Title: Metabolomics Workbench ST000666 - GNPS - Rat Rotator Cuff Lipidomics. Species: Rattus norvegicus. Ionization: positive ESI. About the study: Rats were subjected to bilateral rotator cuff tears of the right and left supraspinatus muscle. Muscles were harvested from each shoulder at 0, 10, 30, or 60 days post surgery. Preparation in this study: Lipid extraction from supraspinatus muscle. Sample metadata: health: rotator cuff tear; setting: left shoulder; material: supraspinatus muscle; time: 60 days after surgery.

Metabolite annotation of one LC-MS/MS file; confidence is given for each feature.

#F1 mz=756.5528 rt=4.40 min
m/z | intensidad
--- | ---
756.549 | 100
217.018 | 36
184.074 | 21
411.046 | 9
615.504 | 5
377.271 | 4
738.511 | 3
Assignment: phosphatidylcholine; PC 34:3; C42H78NO8P; [M+H]+.
Fragment ions: 756.549 C42H79NO8P+ (precursor); 377.271 C23H37O4+; 184.074 C5H15NO4P+

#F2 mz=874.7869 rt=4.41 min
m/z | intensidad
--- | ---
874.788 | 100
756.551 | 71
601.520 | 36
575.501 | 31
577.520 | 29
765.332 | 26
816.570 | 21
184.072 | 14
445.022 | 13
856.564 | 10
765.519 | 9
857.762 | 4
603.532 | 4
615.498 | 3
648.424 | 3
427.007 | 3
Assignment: triacylglycerol; TG 52:3; C55H100O6; [M+NH4]+.
Fragment ions: 874.788 C55H104NO6+ (precursor); 857.762 C55H101O6+ (loss of NH3); 603.532 C39H71O4+; 601.520 C39H69O4+; 577.520 C37H69O4+; 575.501 C37H67O4+

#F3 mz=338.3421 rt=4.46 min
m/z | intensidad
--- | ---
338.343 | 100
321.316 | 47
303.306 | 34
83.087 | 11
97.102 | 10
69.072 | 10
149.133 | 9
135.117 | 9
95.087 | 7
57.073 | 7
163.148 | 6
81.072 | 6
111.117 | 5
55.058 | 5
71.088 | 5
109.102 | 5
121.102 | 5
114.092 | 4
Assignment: Ion formula C22H44NO+; adduct and structure open. Class: Fatty Acyls.
Fragment ions: 338.343 C22H44NO+ (precursor); 321.316 C22H41O+ (loss of NH3); 303.306 C22H39+ (loss of H2O + NH3); 163.148 C12H19+; 149.133 C11H17+; 135.117 C10H15+; 121.102 C9H13+; 114.092 C6H12NO+; 111.117 C8H15+; 109.102 C8H13+; 97.102 C7H13+; 95.087 C7H11+

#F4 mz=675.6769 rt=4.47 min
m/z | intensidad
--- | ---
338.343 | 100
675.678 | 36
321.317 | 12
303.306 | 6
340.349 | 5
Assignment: Ion formula C44H87N2O2+; adduct and structure open.
Fragment ions: 675.678 C44H87N2O2+ (precursor); 338.343 C22H44NO+; 321.317 C22H41O+; 303.306 C22H39+

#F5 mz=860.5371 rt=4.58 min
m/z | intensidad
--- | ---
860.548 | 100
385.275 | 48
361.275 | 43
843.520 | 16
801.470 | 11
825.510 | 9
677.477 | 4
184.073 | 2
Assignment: Tentative composition C48H79NO10P+.
Fragment ions: 860.548 C48H79NO10P+ (precursor); 843.520 C48H76O10P+ (loss of NH3); 825.510 C48H74O9P+ (loss of H2O + NH3); 801.470 C45H70O10P+ (loss of C3H9N); 385.275 C25H37O3+; 361.275 C23H37O3+; 184.073 C5H15NO4P+
